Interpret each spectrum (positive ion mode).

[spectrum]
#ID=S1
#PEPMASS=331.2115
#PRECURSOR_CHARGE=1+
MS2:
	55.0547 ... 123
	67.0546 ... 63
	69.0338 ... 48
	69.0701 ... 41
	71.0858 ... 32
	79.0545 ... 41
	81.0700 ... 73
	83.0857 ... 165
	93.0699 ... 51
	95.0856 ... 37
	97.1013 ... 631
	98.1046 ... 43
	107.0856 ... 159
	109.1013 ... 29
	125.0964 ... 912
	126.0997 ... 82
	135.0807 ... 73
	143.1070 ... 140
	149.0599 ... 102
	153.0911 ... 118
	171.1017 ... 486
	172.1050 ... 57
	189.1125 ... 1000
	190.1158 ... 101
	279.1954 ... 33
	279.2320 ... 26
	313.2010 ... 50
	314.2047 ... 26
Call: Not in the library, but it fragments like MG 9:1;O2 offset by +68.0626 = +C5H8. Ion C17H31O6+, neutral C17H30O6. The formula is firmer than the structure. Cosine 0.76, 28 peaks. Retention time: 263 s.
Fragment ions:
- 55.0547 C4H7+
- 67.0546 C5H7+
- 69.0338 C4H5O+
- 69.0701 C5H9+
- 79.0545 C6H7+
- 81.0700 C6H9+
- 83.0857 C6H11+
- 93.0699 C7H9+
- 95.0856 C7H11+
- 97.1013 C7H13+
- 107.0856 C8H11+
- 109.1013 C8H13+
- 125.0964 C8H13O+
- 135.0807 C9H11O+
- 143.1070 C8H15O2+
- 153.0911 C9H13O2+
- 171.1017 C9H15O3+
- 189.1125 C9H17O4+
- 313.2010 C17H29O5+ (H2O lost)

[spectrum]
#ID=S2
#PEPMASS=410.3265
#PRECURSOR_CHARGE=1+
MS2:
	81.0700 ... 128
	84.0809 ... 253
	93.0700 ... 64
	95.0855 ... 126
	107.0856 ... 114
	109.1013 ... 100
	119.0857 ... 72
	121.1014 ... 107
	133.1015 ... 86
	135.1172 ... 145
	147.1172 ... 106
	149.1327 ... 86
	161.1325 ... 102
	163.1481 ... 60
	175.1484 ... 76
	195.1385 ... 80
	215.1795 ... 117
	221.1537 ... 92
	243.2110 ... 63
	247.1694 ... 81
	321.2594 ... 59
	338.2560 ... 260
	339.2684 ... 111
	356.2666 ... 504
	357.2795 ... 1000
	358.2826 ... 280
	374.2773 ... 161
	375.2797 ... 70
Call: The ion is C24H44NO4+. Estimated probability 1.00. Retention time: 299 s.
Fragment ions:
- 81.0700 C6H9+
- 93.0700 C7H9+
- 95.0855 C7H11+
- 107.0856 C8H11+
- 109.1013 C8H13+
- 119.0857 C9H11+
- 121.1014 C9H13+
- 133.1015 C10H13+
- 135.1172 C10H15+
- 147.1172 C11H15+
- 149.1327 C11H17+
- 161.1325 C12H17+
- 163.1481 C12H19+
- 175.1484 C13H19+
- 195.1385 C12H19O2+
- 215.1795 C16H23+
- 221.1537 C14H21O2+
- 339.2684 C24H35O+ (H9NO3 lost)
- 357.2795 C24H37O2+ (2 H2O + NH3 lost)

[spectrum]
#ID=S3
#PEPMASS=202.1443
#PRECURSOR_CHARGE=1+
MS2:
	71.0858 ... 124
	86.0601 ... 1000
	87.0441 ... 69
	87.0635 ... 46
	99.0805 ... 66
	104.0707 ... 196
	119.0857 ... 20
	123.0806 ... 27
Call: [M+H]+ of C10H19NO3. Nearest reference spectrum GABA-C6:0, O=C(O)CCCNC(=O)CCCCC; the fit is partial, so an isomer is as likely. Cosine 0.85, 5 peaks. Retention time: 177 s.
Fragment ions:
- 86.0601 C4H8NO+
- 87.0441 C4H7O2+
- 99.0805 C6H11O+
- 104.0707 C4H10NO2+ (C6H10O lost)

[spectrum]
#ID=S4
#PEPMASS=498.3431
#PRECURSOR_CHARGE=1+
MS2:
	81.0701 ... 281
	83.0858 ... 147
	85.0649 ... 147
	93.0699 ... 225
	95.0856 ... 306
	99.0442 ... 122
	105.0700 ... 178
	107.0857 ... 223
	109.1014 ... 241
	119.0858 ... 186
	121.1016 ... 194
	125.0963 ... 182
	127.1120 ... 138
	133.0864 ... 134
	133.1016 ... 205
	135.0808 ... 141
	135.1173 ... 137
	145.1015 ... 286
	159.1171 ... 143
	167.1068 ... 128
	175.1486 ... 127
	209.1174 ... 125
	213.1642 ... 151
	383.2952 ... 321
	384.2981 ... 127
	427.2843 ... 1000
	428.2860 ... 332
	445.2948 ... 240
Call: Likely formula C27H44O7 ([M+NH4]+, ion C27H48NO7+). Likely class: Steroids and steroid derivatives. Estimated probability 0.93. Retention time: 261 s.
Candidates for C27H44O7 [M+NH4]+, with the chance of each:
- CC(CCCC(C(=O)O)C(=O)O)C1CCC2C3C(O)CC4CC(O)CCC4(C)C3CC(O)C12C (in silico) 0.13
- not listed 0.87
Fragment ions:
- 81.0701 C6H9+
- 83.0858 C6H11+
- 85.0649 C5H9O+
- 93.0699 C7H9+
- 95.0856 C7H11+
- 99.0442 C5H7O2+
- 105.0700 C8H9+
- 107.0857 C8H11+
- 109.1014 C8H13+
- 119.0858 C9H11+
- 121.1016 C9H13+
- 125.0963 C8H13O+
- 127.1120 C8H15O+
- 133.1016 C10H13+
- 135.0808 C9H11O+
- 135.1173 C10H15+
- 145.1015 C11H13+
- 159.1171 C12H15+
- 167.1068 C10H15O2+
- 175.1486 C13H19+
- 209.1174 C12H17O3+
- 213.1642 C16H21+
- 383.2952 C26H39O2+
- 427.2843 C27H39O4+ (H9NO3 lost)
- 445.2948 C27H41O5+ (2 H2O + NH3 lost)

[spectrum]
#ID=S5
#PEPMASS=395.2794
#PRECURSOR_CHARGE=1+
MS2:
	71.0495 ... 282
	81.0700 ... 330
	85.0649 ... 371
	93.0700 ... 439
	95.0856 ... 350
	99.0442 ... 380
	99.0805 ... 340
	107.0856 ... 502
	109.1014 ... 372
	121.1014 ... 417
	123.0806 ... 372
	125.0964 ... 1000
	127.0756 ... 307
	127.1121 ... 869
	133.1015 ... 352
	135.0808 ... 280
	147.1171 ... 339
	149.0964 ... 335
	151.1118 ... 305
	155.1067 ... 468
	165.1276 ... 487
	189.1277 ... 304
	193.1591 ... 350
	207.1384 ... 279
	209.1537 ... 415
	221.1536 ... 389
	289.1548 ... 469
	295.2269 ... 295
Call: The ion is C23H39O5+. Estimated probability 0.98. Retention time: 247 s.
Fragment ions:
- 71.0495 C4H7O+
- 81.0700 C6H9+
- 85.0649 C5H9O+
- 93.0700 C7H9+
- 95.0856 C7H11+
- 99.0442 C5H7O2+
- 99.0805 C6H11O+
- 107.0856 C8H11+
- 109.1014 C8H13+
- 121.1014 C9H13+
- 123.0806 C8H11O+
- 125.0964 C8H13O+
- 127.0756 C7H11O2+
- 127.1121 C8H15O+
- 133.1015 C10H13+
- 135.0808 C9H11O+
- 147.1171 C11H15+
- 149.0964 C10H13O+
- 151.1118 C10H15O+
- 155.1067 C9H15O2+
- 165.1276 C11H17O+
- 189.1277 C13H17O+
- 193.1591 C13H21O+
- 207.1384 C13H19O2+
- 209.1537 C13H21O2+
- 221.1536 C14H21O2+
- 295.2269 C18H31O3+

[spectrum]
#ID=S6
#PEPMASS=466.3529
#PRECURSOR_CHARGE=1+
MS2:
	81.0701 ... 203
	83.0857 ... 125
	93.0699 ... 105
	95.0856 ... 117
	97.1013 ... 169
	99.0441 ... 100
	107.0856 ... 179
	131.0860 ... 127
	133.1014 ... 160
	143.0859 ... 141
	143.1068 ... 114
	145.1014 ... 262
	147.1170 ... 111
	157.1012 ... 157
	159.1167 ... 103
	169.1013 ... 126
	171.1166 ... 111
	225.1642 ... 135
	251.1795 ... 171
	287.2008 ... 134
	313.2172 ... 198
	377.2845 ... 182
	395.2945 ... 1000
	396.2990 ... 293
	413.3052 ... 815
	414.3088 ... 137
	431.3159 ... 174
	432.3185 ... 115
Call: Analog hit: trihydroxycholestanoic acid | CC(CCCC(C)C1CCC2C3C(O)CC4CC(O)CCC4(C)C3CC(O)C12C)C(=O)O | [M+NH4]+ | delta -2.0157 | -H2. Ion C27H48NO5+, neutral C27H44O5. The link is tentative. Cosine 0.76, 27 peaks. Retention time: 285 s.
Fragment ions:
- 81.0701 C6H9+
- 93.0699 C7H9+
- 95.0856 C7H11+
- 97.1013 C7H13+
- 107.0856 C8H11+
- 131.0860 C10H11+
- 133.1014 C10H13+
- 143.0859 C11H11+
- 145.1014 C11H13+
- 147.1170 C11H15+
- 157.1012 C12H13+
- 159.1167 C12H15+
- 169.1013 C13H13+
- 171.1166 C13H15+
- 225.1642 C17H21+
- 251.1795 C19H23+
- 377.2845 C27H37O+ (H11NO4 lost)
- 395.2945 C27H39O2+ (H9NO3 lost)
- 413.3052 C27H41O3+ (2 H2O + NH3 lost)
- 431.3159 C27H43O4+ (H2O + NH3 lost)

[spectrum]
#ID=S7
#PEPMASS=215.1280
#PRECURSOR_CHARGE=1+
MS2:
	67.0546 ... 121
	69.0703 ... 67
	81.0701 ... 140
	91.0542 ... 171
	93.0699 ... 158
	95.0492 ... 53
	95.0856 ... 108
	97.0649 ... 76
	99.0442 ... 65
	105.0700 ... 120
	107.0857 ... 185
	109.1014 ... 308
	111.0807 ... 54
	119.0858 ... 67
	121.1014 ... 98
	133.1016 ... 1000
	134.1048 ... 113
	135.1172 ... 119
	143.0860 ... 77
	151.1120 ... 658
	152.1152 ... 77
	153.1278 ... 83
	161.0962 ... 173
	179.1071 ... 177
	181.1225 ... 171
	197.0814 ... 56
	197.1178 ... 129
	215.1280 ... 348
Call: Level 3: related to the [M+H]+ ion of Dodecanedioic acid, O=C(O)CCCCCCCCCCC(=O)O, with -CH4 (-16.0313 Da). That gives C11H18O4 ([M+H]+). Treat the relationship as a lead only. Retention time: 180 s.
Fragment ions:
- 67.0546 C5H7+
- 69.0703 C5H9+
- 81.0701 C6H9+
- 91.0542 C7H7+
- 93.0699 C7H9+
- 95.0492 C6H7O+
- 95.0856 C7H11+
- 97.0649 C6H9O+
- 99.0442 C5H7O2+
- 105.0700 C8H9+
- 107.0857 C8H11+
- 109.1014 C8H13+
- 111.0807 C7H11O+
- 119.0858 C9H11+ (C2H8O4 lost)
- 121.1014 C9H13+ (C2H6O4 lost)
- 133.1016 C10H13+ (CH6O4 lost)
- 135.1172 C10H15+ (CH4O4 lost)
- 143.0860 C11H11+ (H8O4 lost)
- 151.1120 C10H15O+ (CH2O2 + H2O lost)
- 161.0962 C11H13O+ (3 H2O lost)
- 179.1071 C11H15O2+ (2 H2O lost)
- 197.1178 C11H17O3+ (H2O lost)
- 215.1280 C11H19O4+ (precursor)

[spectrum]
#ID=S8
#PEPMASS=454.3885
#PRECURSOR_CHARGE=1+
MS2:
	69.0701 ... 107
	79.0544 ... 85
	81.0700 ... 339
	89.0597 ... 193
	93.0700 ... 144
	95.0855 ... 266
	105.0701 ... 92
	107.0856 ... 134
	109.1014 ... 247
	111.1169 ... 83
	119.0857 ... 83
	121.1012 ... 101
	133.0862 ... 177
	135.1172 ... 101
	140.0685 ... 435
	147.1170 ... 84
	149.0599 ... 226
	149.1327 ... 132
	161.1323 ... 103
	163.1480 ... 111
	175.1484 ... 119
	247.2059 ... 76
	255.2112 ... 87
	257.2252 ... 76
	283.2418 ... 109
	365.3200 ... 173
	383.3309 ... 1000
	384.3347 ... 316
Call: Likely formula C27H48O4 ([M+NH4]+, ion C27H52NO4+). Estimated probability 0.92. Retention time: 302 s.
Fragment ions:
- 69.0701 C5H9+
- 79.0544 C6H7+
- 81.0700 C6H9+
- 93.0700 C7H9+
- 95.0855 C7H11+
- 105.0701 C8H9+
- 107.0856 C8H11+
- 109.1014 C8H13+
- 111.1169 C8H15+
- 119.0857 C9H11+
- 121.1012 C9H13+
- 135.1172 C10H15+
- 147.1170 C11H15+
- 149.0599 C9H9O2+
- 149.1327 C11H17+
- 161.1323 C12H17+
- 163.1480 C12H19+
- 175.1484 C13H19+
- 247.2059 C17H27O+
- 365.3200 C27H41+ (H11NO4 lost)
- 383.3309 C27H43O+ (H9NO3 lost)

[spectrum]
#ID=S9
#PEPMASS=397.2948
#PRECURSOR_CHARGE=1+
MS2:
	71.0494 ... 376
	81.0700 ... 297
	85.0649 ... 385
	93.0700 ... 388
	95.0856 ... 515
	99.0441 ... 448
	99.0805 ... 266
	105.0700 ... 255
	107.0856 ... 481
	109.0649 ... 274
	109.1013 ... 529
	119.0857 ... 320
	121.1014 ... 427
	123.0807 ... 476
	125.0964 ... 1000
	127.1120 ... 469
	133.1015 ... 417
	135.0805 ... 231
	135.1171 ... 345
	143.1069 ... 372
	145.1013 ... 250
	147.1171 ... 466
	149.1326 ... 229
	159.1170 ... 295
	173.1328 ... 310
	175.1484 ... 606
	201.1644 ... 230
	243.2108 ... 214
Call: Likely formula C23H40O5 ([M+H]+, ion C23H41O5+). Estimated probability 0.86. Retention time: 219 s.
Fragment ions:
- 71.0494 C4H7O+
- 81.0700 C6H9+
- 85.0649 C5H9O+
- 93.0700 C7H9+
- 95.0856 C7H11+
- 99.0441 C5H7O2+
- 99.0805 C6H11O+
- 105.0700 C8H9+
- 107.0856 C8H11+
- 109.0649 C7H9O+
- 109.1013 C8H13+
- 119.0857 C9H11+
- 121.1014 C9H13+
- 123.0807 C8H11O+
- 125.0964 C8H13O+
- 127.1120 C8H15O+
- 133.1015 C10H13+
- 135.0805 C9H11O+
- 135.1171 C10H15+
- 143.1069 C8H15O2+
- 145.1013 C11H13+
- 147.1171 C11H15+
- 149.1326 C11H17+
- 159.1170 C12H15+
- 173.1328 C13H17+
- 175.1484 C13H19+
- 201.1644 C15H21+

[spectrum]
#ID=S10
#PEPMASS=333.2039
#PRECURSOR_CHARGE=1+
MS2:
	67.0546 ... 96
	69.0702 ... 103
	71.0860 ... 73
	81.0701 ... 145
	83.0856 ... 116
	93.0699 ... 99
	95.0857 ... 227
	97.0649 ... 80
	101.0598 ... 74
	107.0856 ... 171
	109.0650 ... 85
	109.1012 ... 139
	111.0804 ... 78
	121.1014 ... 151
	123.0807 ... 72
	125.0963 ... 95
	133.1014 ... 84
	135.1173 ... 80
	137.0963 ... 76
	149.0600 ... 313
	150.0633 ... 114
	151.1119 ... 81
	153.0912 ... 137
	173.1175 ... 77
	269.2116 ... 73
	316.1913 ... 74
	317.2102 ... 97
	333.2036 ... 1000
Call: The ion is C18H30NaO4+. Another ion of the same compound would help confirm this. Estimated probability 0.96. Retention time: 254 s.
Fragment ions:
- 67.0546 C5H7+
- 69.0702 C5H9+
- 71.0860 C5H11+
- 81.0701 C6H9+
- 83.0856 C6H11+
- 93.0699 C7H9+
- 95.0857 C7H11+
- 97.0649 C6H9O+
- 101.0598 C5H9O2+
- 107.0856 C8H11+
- 109.0650 C7H9O+
- 109.1012 C8H13+
- 111.0804 C7H11O+
- 121.1014 C9H13+
- 123.0807 C8H11O+
- 125.0963 C8H13O+
- 133.1014 C10H13+
- 135.1173 C10H15+
- 137.0963 C9H13O+
- 149.0600 C9H9O2+
- 151.1119 C10H15O+
- 153.0912 C9H13O2+
- 173.1175 C9H17O3+
- 269.2116 C16H29O3+ (C2HNaO lost)
- 333.2036 C18H30NaO4+ (precursor)

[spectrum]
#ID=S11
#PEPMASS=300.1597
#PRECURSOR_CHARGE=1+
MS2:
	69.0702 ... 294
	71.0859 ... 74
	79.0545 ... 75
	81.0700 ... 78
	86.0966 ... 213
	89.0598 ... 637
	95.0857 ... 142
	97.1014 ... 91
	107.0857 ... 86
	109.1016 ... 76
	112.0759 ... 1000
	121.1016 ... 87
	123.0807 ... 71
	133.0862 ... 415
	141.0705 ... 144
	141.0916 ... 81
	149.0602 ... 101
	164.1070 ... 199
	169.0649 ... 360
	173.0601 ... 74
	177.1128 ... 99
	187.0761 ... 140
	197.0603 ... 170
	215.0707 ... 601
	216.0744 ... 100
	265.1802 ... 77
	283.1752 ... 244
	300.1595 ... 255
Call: Likely formula C18H21NO3 ([M+H]+, ion C18H22NO3+). Estimated probability 0.98. Retention time: 256 s.
Candidates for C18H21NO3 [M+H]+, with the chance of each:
- O=C(C=CC=CC=Cc1ccc(O)c(O)c1)N1CCCCC1 0.49
- not listed 0.51
Fragment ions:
- 69.0702 C5H9+
- 71.0859 C5H11+
- 79.0545 C6H7+
- 81.0700 C6H9+
- 86.0966 C5H12N+
- 95.0857 C7H11+
- 97.1014 C7H13+
- 107.0857 C8H11+
- 109.1016 C8H13+
- 112.0759 C6H10NO+
- 121.1016 C9H13+
- 123.0807 C8H11O+
- 141.0705 C11H9+
- 141.0916 C8H13O2+
- 149.0602 C9H9O2+
- 164.1070 C10H14NO+
- 169.0649 C12H9O+
- 173.0601 C11H9O2+
- 187.0761 C12H11O2+
- 197.0603 C13H9O2+
- 215.0707 C13H11O3+ (C5H11N lost)
- 300.1595 C18H22NO3+ (precursor)

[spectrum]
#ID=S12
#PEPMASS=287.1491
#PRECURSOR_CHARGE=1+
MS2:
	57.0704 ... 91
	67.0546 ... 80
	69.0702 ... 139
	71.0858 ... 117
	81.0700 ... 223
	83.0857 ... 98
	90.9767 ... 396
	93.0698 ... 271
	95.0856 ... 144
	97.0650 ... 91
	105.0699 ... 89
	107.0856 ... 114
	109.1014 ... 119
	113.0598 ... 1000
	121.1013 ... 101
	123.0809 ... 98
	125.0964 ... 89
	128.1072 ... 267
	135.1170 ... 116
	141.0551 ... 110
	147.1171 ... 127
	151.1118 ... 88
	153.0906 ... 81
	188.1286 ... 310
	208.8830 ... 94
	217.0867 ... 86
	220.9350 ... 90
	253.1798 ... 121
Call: The ion is C14H23O6+. Estimated probability 0.94. Retention time: 261 s.
Fragment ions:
- 57.0704 C4H9+
- 67.0546 C5H7+
- 69.0702 C5H9+
- 71.0858 C5H11+
- 81.0700 C6H9+
- 83.0857 C6H11+
- 93.0698 C7H9+
- 95.0856 C7H11+
- 97.0650 C6H9O+
- 105.0699 C8H9+
- 107.0856 C8H11+
- 109.1014 C8H13+
- 113.0598 C6H9O2+
- 121.1013 C9H13+
- 123.0809 C8H11O+
- 125.0964 C8H13O+
- 135.1170 C10H15+
- 141.0551 C7H9O3+
- 147.1171 C11H15+
- 151.1118 C10H15O+
- 153.0906 C9H13O2+
- 217.0867 C13H13O3+ (CH10O3 lost)

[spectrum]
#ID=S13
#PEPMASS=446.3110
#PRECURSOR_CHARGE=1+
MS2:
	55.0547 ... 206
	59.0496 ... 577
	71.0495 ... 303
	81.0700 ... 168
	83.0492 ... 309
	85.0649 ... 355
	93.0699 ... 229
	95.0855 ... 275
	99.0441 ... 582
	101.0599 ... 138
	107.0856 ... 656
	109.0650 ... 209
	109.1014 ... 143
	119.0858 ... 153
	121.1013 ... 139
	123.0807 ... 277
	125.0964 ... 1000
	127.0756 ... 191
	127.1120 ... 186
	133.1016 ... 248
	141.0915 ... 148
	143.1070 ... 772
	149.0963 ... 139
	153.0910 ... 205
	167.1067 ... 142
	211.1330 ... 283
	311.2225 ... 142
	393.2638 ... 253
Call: Likely formula C23H40O7 ([M+NH4]+, ion C23H44NO7+). Estimated probability 0.92. Retention time: 223 s.
Fragment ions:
- 55.0547 C4H7+
- 59.0496 C3H7O+
- 71.0495 C4H7O+
- 81.0700 C6H9+
- 83.0492 C5H7O+
- 85.0649 C5H9O+
- 93.0699 C7H9+
- 95.0855 C7H11+
- 99.0441 C5H7O2+
- 101.0599 C5H9O2+
- 107.0856 C8H11+
- 109.0650 C7H9O+
- 109.1014 C8H13+
- 119.0858 C9H11+
- 121.1013 C9H13+
- 123.0807 C8H11O+
- 125.0964 C8H13O+
- 127.0756 C7H11O2+
- 127.1120 C8H15O+
- 133.1016 C10H13+
- 141.0915 C8H13O2+
- 143.1070 C8H15O2+
- 149.0963 C10H13O+
- 153.0910 C9H13O2+
- 167.1067 C10H15O2+
- 211.1330 C12H19O3+
- 311.2225 C18H31O4+
- 393.2638 C23H37O5+ (2 H2O + NH3 lost)

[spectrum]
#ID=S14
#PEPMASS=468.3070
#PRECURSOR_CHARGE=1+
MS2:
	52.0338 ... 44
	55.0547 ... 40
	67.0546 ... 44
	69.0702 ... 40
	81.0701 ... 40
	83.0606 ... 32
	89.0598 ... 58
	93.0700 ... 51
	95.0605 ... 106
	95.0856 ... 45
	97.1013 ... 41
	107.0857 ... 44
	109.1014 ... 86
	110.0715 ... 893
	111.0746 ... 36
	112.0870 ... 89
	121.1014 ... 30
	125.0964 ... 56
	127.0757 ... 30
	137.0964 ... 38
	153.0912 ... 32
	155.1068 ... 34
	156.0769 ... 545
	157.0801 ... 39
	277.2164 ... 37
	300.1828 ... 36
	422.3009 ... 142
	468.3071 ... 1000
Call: Likely formula C24H41N3O6 ([M+H]+, ion C24H42N3O6+). Estimated probability 0.94. Retention time: 200 s.
Fragment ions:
- 55.0547 C4H7+
- 67.0546 C5H7+
- 69.0702 C5H9+
- 81.0701 C6H9+
- 93.0700 C7H9+
- 95.0605 C5H7N2+
- 95.0856 C7H11+
- 97.1013 C7H13+
- 107.0857 C8H11+
- 109.1014 C8H13+
- 110.0715 C5H8N3+
- 112.0870 C5H10N3+
- 125.0964 C8H13O+
- 137.0964 C9H13O+
- 156.0769 C6H10N3O2+
- 277.2164 C18H29O2+
- 422.3009 C23H40N3O4+ (CH2O2 lost)
- 468.3071 C24H42N3O6+ (precursor)

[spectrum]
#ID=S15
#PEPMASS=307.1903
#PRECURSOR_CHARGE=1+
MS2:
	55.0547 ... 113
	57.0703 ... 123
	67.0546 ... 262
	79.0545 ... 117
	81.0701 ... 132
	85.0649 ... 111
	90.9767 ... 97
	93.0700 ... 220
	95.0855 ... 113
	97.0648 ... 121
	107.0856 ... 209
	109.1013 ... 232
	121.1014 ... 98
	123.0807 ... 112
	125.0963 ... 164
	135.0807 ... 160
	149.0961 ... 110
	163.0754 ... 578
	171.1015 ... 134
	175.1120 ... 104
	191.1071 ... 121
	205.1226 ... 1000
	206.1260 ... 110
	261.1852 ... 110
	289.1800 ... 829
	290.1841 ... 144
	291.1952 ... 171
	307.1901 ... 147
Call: The ion is C18H27O4+. Possibly formed in the source. Estimated probability 1.00. Retention time: 264 s.
Fragment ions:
- 55.0547 C4H7+
- 57.0703 C4H9+
- 67.0546 C5H7+
- 79.0545 C6H7+
- 81.0701 C6H9+
- 85.0649 C5H9O+
- 93.0700 C7H9+
- 95.0855 C7H11+
- 97.0648 C6H9O+
- 107.0856 C8H11+
- 109.1013 C8H13+
- 121.1014 C9H13+
- 123.0807 C8H11O+
- 125.0963 C8H13O+
- 135.0807 C9H11O+
- 149.0961 C10H13O+
- 163.0754 C10H11O2+
- 171.1015 C9H15O3+
- 175.1120 C12H15O+
- 191.1071 C12H15O2+
- 205.1226 C13H17O2+
- 261.1852 C17H25O2+ (CH2O2 lost)
- 289.1800 C18H25O3+ (H2O lost)
- 307.1901 C18H27O4+ (precursor)

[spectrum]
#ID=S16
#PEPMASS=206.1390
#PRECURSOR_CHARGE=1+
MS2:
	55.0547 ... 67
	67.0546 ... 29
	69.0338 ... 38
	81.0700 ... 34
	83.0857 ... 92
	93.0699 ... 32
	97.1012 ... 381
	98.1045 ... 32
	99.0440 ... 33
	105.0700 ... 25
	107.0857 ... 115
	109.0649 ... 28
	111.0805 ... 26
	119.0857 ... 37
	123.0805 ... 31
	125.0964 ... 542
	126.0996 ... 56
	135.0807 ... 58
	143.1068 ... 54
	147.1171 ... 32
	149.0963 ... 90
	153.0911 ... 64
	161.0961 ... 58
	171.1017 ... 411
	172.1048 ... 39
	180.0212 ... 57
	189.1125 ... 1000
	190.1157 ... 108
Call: Likely formula C9H16O4 ([M+NH4]+, ion C9H20NO4+). Estimated probability 0.98. Retention time: 184 s.
Candidates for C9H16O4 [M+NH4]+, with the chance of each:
- Azelaic acid, O=C(O)CCCCCCCC(=O)O 0.24
- not listed 0.76
Fragment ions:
- 55.0547 C4H7+
- 83.0857 C6H11+
- 97.1012 C7H13+
- 107.0857 C8H11+ (CH9NO4 lost)
- 125.0964 C8H13O+ (CH7NO3 lost)
- 135.0807 C9H11O+ (H9NO3 lost)
- 143.1068 C8H15O2+ (CH5NO2 lost)
- 153.0911 C9H13O2+ (2 H2O + NH3 lost)
- 171.1017 C9H15O3+ (H2O + NH3 lost)
- 189.1125 C9H17O4+ (NH3 lost)

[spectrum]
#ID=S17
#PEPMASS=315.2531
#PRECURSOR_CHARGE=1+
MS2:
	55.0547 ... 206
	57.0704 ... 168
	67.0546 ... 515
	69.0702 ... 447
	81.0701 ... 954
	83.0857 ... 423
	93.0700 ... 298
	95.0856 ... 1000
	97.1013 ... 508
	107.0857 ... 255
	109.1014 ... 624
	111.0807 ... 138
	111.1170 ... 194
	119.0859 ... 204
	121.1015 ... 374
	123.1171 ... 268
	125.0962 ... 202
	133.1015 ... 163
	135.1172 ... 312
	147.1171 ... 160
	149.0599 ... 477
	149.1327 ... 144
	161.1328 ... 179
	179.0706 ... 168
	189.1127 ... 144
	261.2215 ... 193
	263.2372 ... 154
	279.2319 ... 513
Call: Likely formula C18H34O4 ([M+H]+, ion C18H35O4+). Estimated probability 0.80. Retention time: 277 s.
Fragment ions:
- 55.0547 C4H7+
- 57.0704 C4H9+
- 67.0546 C5H7+
- 69.0702 C5H9+
- 81.0701 C6H9+
- 83.0857 C6H11+
- 93.0700 C7H9+
- 95.0856 C7H11+
- 97.1013 C7H13+
- 107.0857 C8H11+
- 109.1014 C8H13+
- 111.0807 C7H11O+
- 111.1170 C8H15+
- 119.0859 C9H11+
- 121.1015 C9H13+
- 123.1171 C9H15+
- 125.0962 C8H13O+
- 133.1015 C10H13+
- 135.1172 C10H15+
- 147.1171 C11H15+
- 149.1327 C11H17+
- 161.1328 C12H17+
- 189.1127 C9H17O4+
- 261.2215 C18H29O+ (3 H2O lost)
- 279.2319 C18H31O2+ (2 H2O lost)

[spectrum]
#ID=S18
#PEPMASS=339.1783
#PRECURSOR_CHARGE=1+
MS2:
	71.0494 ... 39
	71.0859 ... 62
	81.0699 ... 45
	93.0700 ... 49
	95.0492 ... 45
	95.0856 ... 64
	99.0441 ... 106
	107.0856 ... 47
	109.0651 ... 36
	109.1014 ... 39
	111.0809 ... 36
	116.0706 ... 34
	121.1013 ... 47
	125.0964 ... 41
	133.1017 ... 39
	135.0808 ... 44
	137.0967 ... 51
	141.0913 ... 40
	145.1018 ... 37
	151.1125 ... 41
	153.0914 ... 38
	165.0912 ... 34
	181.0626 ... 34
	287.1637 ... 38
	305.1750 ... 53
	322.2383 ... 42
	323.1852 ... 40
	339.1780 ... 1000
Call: Likely formula C16H28O6 ([M+Na]+, ion C16H28NaO6+). Another ion of the same compound would help confirm this. Estimated probability 0.92. Retention time: 250 s.
Fragment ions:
- 71.0494 C4H7O+
- 71.0859 C5H11+
- 81.0699 C6H9+
- 93.0700 C7H9+
- 95.0492 C6H7O+
- 95.0856 C7H11+
- 99.0441 C5H7O2+
- 107.0856 C8H11+
- 109.0651 C7H9O+
- 109.1014 C8H13+
- 111.0809 C7H11O+
- 121.1013 C9H13+
- 125.0964 C8H13O+
- 133.1017 C10H13+
- 135.0808 C9H11O+
- 137.0967 C9H13O+
- 141.0913 C8H13O2+
- 145.1018 C11H13+
- 151.1125 C10H15O+
- 153.0914 C9H13O2+
- 165.0912 C10H13O2+
- 339.1780 C16H28NaO6+ (precursor)

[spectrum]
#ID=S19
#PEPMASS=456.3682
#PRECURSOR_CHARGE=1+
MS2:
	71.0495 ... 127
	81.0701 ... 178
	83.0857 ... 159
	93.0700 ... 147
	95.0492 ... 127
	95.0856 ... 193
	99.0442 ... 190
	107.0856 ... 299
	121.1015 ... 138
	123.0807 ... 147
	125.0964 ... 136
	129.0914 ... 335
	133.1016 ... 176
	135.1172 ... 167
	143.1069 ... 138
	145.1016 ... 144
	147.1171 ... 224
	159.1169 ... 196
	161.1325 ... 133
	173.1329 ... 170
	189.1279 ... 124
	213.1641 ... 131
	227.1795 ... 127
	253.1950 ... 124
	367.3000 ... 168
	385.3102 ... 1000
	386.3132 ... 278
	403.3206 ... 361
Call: The ion is C26H50NO5+. Likely class: Steroids and steroid derivatives. Estimated probability 0.99. Retention time: 250 s.
Fragment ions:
- 71.0495 C4H7O+
- 81.0701 C6H9+
- 83.0857 C6H11+
- 93.0700 C7H9+
- 95.0492 C6H7O+
- 95.0856 C7H11+
- 99.0442 C5H7O2+
- 107.0856 C8H11+
- 121.1015 C9H13+
- 123.0807 C8H11O+
- 125.0964 C8H13O+
- 129.0914 C7H13O2+
- 133.1016 C10H13+
- 135.1172 C10H15+
- 143.1069 C8H15O2+
- 145.1016 C11H13+
- 147.1171 C11H15+
- 159.1169 C12H15+
- 161.1325 C12H17+
- 173.1329 C13H17+
- 189.1279 C13H17O+
- 213.1641 C16H21+
- 227.1795 C17H23+
- 367.3000 C26H39O+ (H11NO4 lost)
- 385.3102 C26H41O2+ (H9NO3 lost)
- 403.3206 C26H43O3+ (2 H2O + NH3 lost)

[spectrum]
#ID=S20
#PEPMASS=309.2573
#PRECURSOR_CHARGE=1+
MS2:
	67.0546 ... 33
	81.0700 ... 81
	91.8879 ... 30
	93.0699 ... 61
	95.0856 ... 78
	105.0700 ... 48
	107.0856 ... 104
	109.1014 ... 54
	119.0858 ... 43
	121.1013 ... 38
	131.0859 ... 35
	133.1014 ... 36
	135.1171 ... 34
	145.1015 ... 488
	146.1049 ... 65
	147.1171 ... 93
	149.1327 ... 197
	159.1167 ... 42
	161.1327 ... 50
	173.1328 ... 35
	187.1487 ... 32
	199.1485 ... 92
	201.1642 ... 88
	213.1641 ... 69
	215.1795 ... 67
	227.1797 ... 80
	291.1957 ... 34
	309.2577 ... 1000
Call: The ion is C23H33+. Possibly formed in the source. Estimated probability 0.96. Retention time: 282 s.
Fragment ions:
- 67.0546 C5H7+
- 81.0700 C6H9+
- 93.0699 C7H9+
- 95.0856 C7H11+
- 105.0700 C8H9+
- 107.0856 C8H11+
- 109.1014 C8H13+
- 119.0858 C9H11+
- 121.1013 C9H13+
- 131.0859 C10H11+
- 133.1014 C10H13+
- 135.1171 C10H15+
- 145.1015 C11H13+
- 147.1171 C11H15+
- 149.1327 C11H17+
- 159.1167 C12H15+
- 161.1327 C12H17+
- 173.1328 C13H17+
- 187.1487 C14H19+
- 199.1485 C15H19+
- 201.1642 C15H21+
- 213.1641 C16H21+ (C7H12 lost)
- 215.1795 C16H23+ (C7H10 lost)
- 227.1797 C17H23+ (C6H10 lost)
- 309.2577 C23H33+ (precursor)

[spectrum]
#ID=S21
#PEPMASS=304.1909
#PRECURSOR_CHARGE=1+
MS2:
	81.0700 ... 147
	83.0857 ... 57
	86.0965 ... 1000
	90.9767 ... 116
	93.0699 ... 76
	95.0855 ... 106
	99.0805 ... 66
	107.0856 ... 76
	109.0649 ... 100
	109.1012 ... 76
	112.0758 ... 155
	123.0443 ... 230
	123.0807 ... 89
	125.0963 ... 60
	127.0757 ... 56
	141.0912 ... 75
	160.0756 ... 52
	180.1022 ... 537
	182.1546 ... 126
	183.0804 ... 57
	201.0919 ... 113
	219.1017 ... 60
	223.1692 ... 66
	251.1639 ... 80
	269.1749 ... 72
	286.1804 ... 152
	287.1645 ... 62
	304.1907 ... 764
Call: The ion is C18H26NO3+. Estimated probability 1.00. Retention time: 244 s.
Fragment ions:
- 81.0700 C6H9+
- 83.0857 C6H11+
- 86.0965 C5H12N+
- 93.0699 C7H9+
- 95.0855 C7H11+
- 99.0805 C6H11O+
- 107.0856 C8H11+
- 109.0649 C7H9O+
- 109.1012 C8H13+
- 112.0758 C6H10NO+
- 123.0443 C7H7O2+
- 123.0807 C8H11O+
- 125.0963 C8H13O+
- 127.0757 C7H11O2+
- 141.0912 C8H13O2+
- 160.0756 C10H10NO+
- 180.1022 C10H14NO2+
- 182.1546 C11H20NO+
- 201.0919 C13H13O2+
- 219.1017 C13H15O3+ (C5H11N lost)
- 223.1692 C14H23O2+ (C4H3NO lost)
- 251.1639 C15H23O3+ (C3H3N lost)
- 286.1804 C18H24NO2+ (H2O lost)
- 287.1645 C18H23O3+ (NH3 lost)
- 304.1907 C18H26NO3+ (precursor)

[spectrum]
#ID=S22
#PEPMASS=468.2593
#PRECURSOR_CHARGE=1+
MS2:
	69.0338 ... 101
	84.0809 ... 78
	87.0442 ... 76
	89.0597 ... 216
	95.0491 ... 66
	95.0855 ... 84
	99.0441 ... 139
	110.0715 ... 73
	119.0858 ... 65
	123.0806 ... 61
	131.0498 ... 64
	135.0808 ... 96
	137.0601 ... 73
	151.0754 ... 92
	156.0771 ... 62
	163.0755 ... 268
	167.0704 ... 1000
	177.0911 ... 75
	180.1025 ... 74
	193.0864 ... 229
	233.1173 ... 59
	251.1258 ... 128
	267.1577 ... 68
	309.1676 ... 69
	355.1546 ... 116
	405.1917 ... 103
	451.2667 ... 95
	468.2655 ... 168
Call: Likely formula C24H34O8 ([M+NH4]+, ion C24H38NO8+). Estimated probability 0.99. Retention time: 180 s.
Candidates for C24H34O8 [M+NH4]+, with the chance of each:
- COCC(Cc1cc(OC)c(O)c(OC)c1)C(COC)Cc1cc(OC)c(O)c(OC)c1 (in silico) 0.19
- not listed 0.81
Fragment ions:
- 69.0338 C4H5O+
- 87.0442 C4H7O2+
- 89.0597 C4H9O2+
- 95.0491 C6H7O+
- 95.0855 C7H11+
- 99.0441 C5H7O2+
- 119.0858 C9H11+
- 123.0806 C8H11O+
- 131.0498 C9H7O+
- 135.0808 C9H11O+
- 137.0601 C8H9O2+
- 151.0754 C9H11O2+
- 163.0755 C10H11O2+
- 167.0704 C9H11O3+
- 177.0911 C11H13O2+
- 180.1025 C10H14NO2+
- 193.0864 C11H13O3+
- 233.1173 C14H17O3+
- 355.1546 C21H23O5+
- 405.1917 C22H29O7+ (C2H9NO lost)
- 468.2655 C24H38NO8+ (precursor)

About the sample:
Organism: Homo sapiens
MS platform: Q Exactive
Study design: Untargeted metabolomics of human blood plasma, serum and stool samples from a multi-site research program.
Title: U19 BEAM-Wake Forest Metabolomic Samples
Tags: Serum, Plasma, Fecal
